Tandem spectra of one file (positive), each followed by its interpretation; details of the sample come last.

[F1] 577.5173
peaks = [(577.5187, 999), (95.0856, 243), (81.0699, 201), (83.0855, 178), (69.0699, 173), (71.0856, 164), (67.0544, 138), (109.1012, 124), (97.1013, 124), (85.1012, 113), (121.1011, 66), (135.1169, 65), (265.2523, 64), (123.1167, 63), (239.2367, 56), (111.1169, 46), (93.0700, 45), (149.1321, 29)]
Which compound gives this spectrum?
Main product ions: 95.0856 C7H11+, 81.0699 C6H9+. Ion formula C37H69O4+; adduct and structure open. Estimated probability 1.00.

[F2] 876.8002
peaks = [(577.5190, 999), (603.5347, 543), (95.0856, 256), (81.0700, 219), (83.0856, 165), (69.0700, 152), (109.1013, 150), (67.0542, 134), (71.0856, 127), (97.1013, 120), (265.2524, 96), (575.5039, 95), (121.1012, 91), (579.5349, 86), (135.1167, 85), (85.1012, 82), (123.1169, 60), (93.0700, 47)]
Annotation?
Main product ions: 603.5347 C39H71O4+, 577.5190 C37H69O4+, 95.0856 C7H11+. Level 3: TG 52:2 | C55H102O6 | [M+NH4]+.

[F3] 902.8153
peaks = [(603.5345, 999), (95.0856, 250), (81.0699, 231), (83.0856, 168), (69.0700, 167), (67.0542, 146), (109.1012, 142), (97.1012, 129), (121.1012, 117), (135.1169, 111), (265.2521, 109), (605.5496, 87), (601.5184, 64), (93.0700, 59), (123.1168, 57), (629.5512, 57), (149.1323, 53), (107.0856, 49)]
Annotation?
triacylglycerol; TG 54:3; C57H104O6; [M+NH4]+. Sum composition; the individual chains are not resolved.

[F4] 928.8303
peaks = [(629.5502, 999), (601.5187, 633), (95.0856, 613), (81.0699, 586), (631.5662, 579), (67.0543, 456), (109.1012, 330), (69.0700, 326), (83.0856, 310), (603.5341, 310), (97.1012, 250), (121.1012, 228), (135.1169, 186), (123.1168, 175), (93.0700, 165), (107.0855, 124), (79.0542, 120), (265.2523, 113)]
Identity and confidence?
[M+NH4]+ of TG 56:4, C59H106O6 (rule-based lipid annotation).

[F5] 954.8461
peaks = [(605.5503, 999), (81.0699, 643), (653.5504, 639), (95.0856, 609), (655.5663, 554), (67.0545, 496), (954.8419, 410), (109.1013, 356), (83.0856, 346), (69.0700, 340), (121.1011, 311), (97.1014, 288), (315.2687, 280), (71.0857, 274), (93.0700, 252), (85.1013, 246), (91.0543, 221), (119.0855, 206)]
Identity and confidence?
Lipid: TG 58:5 (C61H108O6, [M+NH4]+).

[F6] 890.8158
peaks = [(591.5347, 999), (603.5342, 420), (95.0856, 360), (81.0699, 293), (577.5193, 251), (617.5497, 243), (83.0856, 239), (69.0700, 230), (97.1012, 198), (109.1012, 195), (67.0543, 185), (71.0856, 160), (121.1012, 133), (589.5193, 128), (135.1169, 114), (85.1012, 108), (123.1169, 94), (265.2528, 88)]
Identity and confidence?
Main product ions: 617.5497 C40H73O4+, 603.5342 C39H71O4+, 591.5347 C38H71O4+, 577.5193 C37H69O4+, 95.0856 C7H11+, 81.0699 C6H9+. Lipid: TG 53:2 (C56H104O6, [M+NH4]+).

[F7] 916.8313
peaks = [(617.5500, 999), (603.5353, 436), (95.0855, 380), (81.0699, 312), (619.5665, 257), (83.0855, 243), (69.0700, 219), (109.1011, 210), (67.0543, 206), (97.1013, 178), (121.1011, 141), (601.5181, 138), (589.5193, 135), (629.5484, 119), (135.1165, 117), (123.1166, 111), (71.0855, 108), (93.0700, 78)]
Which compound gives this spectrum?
Fragment formulas: 617.5500 C40H73O4+, 603.5353 C39H71O4+, 95.0855 C7H11+, 81.0699 C6H9+. [M+NH4]+ of TG 55:3, C58H106O6 (rule-based lipid annotation). Sum composition; the individual chains are not resolved.

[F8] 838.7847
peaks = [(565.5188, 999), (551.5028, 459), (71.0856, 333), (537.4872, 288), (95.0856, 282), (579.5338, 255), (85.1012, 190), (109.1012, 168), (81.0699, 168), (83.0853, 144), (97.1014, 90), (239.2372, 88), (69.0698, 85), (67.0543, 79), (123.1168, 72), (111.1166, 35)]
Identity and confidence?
triacylglycerol; TG 49:0; C52H100O6; [M+NH4]+. Only the total of carbons and double bonds is known.

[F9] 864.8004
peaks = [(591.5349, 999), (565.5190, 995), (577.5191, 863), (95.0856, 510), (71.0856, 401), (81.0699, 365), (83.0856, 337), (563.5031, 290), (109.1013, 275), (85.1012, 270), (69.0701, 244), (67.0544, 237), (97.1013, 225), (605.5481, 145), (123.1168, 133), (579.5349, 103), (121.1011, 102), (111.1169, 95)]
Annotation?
Peaks explained: 591.5349 C38H71O4+, 565.5190 C36H69O4+. Level 3: TG 51:1 | C54H102O6 | [M+NH4]+.

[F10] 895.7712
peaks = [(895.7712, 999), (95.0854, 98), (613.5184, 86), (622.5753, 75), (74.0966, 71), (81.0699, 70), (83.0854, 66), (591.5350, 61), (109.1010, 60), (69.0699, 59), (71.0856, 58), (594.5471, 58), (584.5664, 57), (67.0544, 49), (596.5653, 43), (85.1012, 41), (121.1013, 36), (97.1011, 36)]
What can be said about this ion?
Best ion formula, uncertain: C56H104NaO6+.

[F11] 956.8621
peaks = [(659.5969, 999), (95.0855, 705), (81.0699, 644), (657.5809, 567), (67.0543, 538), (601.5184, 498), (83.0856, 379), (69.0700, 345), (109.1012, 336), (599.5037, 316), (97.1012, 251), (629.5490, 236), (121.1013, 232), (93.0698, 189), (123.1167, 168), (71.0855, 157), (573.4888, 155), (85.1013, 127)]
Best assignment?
Level 3: TG 58:4 | C61H110O6 | [M+NH4]+.

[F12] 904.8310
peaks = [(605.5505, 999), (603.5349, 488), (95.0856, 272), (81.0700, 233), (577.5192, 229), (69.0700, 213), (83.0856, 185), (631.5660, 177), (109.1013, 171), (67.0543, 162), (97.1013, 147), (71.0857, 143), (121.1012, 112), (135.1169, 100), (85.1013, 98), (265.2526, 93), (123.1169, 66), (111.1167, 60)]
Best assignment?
Main product ions: 605.5505 C39H73O4+, 603.5349 C39H71O4+, 95.0856 C7H11+, 81.0700 C6H9+. Lipid: TG 54:2 (C57H106O6, [M+NH4]+). Sum composition; the individual chains are not resolved.

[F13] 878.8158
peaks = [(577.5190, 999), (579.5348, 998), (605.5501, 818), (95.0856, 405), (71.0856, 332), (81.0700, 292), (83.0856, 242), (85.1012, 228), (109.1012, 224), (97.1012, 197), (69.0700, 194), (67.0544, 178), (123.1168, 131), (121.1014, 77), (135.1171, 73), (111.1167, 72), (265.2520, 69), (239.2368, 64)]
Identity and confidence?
Level 3: TG 52:1 | C55H104O6 | [M+NH4]+. Sum composition; the individual chains are not resolved.

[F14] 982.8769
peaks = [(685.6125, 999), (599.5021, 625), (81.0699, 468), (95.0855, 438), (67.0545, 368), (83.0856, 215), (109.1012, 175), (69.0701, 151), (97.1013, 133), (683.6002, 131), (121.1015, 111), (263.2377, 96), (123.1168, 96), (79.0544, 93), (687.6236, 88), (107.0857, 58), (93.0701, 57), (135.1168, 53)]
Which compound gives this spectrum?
[M+NH4]+ of TG 60:5, C63H112O6 (rule-based lipid annotation). Only the total of carbons and double bonds is known.

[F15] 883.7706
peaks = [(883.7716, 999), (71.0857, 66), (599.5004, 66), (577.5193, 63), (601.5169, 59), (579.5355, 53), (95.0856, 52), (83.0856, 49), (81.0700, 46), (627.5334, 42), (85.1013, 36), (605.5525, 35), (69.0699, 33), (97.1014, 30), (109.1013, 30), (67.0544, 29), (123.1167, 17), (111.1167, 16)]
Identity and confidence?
Ion C55H104NaO6+, likely [M+Na]+ of C55H104O6; structure open. Class: Glycerolipids. Estimated probability 0.94.

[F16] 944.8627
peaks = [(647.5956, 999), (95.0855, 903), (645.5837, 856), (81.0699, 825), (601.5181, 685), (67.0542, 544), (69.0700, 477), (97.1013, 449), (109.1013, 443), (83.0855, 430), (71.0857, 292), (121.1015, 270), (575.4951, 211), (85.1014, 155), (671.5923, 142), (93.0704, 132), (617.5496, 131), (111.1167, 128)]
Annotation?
[M+NH4]+ of TG 57:3, C60H110O6 (rule-based lipid annotation). Only the total of carbons and double bonds is known.

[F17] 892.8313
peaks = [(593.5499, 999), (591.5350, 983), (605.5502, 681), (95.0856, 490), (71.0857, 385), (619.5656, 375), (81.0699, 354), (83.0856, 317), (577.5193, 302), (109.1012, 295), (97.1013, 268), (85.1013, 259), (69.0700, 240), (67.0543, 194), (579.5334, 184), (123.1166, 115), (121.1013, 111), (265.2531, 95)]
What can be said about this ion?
Level 3: TG 53:1 | C56H106O6 | [M+NH4]+.

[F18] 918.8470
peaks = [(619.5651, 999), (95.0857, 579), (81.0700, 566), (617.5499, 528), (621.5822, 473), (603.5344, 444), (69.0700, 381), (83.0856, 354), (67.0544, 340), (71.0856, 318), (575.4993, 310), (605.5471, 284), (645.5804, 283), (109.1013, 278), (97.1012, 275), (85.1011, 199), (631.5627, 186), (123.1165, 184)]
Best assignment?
Ion formula C58H112NO6+; adduct and structure open. Estimated probability 1.00.

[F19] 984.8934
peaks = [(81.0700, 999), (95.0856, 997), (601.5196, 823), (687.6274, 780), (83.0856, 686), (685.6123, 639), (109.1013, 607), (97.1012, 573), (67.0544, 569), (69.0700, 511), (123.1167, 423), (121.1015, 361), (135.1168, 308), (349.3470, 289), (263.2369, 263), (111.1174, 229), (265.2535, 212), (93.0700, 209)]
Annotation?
Lipid: TG 60:4 (C63H114O6, [M+NH4]+). Sum composition; the individual chains are not resolved.

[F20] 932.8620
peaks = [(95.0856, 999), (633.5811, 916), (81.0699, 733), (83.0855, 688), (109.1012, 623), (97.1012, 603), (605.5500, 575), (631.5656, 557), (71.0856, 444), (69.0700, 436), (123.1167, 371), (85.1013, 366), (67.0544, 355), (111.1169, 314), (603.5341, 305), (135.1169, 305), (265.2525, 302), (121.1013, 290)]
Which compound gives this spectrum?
Fragments: 633.5811 C41H77O4+, 109.1012 C8H13+, 97.1012 C7H13+, 95.0856 C7H11+, 83.0855 C6H11+, 81.0699 C6H9+. Lipid: TG 56:2 (C59H110O6, [M+NH4]+). Only the total of carbons and double bonds is known.

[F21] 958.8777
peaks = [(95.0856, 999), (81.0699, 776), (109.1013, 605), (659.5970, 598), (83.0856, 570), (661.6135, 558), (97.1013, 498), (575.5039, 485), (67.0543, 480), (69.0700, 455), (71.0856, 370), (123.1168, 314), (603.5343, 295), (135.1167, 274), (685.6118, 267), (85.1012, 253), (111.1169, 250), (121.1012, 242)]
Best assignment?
triacylglycerol; TG 58:3; C61H112O6; [M+NH4]+. Only the total of carbons and double bonds is known.

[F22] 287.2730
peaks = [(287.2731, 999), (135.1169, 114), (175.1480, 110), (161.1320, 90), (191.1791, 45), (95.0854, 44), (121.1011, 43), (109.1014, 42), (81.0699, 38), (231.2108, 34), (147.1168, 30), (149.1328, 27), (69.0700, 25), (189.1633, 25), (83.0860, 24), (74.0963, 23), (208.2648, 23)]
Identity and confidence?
Ion formula C21H35+; adduct and structure open. Estimated probability 0.99.

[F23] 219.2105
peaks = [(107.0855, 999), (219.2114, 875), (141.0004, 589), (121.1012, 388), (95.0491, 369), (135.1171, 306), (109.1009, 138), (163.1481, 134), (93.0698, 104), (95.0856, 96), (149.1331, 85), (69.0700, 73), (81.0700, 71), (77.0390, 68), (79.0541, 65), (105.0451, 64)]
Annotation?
Ion formula C16H27+; adduct and structure open. Estimated probability 0.99.

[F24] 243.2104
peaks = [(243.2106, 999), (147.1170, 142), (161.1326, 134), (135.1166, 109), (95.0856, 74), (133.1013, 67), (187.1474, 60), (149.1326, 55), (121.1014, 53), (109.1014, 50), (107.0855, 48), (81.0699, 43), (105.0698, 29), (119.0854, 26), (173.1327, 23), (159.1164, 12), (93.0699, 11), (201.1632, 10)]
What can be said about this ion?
Main product ions: 161.1326 C12H17+, 147.1170 C11H15+, 135.1166 C10H15+, 95.0856 C7H11+. Ion formula C18H27+; adduct and structure open. Estimated probability 1.00.

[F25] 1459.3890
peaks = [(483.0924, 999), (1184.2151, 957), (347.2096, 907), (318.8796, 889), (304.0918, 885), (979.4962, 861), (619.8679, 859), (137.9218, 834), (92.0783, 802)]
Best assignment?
Unassigned.

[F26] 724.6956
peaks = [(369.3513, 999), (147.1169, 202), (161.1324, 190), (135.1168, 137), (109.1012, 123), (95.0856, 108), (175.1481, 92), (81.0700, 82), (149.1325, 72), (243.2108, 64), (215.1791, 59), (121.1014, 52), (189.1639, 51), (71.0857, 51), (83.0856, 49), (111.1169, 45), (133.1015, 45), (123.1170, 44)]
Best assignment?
Level 3: CE 22:1 | C49H86O2 | [M+NH4]+.

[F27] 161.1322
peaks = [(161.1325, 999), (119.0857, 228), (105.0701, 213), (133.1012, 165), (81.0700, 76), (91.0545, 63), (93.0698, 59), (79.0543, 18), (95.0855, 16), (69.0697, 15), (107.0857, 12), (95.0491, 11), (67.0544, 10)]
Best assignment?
Assigned ions: 119.0857 C9H11+, 105.0701 C8H9+. Ion formula C12H17+; adduct and structure open. Estimated probability 0.99. Co-elutes with F26, which gives this ion as a fragment: possibly formed in the source.

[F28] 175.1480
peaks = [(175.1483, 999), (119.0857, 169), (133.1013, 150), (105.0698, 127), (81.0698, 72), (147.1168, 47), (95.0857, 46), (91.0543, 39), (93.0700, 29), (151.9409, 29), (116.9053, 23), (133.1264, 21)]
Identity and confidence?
Ion formula C13H19+; adduct and structure open. Estimated probability 1.00.

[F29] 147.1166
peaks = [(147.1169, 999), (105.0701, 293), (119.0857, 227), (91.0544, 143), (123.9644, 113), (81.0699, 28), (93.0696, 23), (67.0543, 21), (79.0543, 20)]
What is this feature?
Assigned ions: 119.0857 C9H11+, 105.0701 C8H9+, 91.0544 C7H7+, 81.0699 C6H9+. Ion formula C11H15+; adduct and structure open. Estimated probability 1.00. Possibly an in-source product of F26.
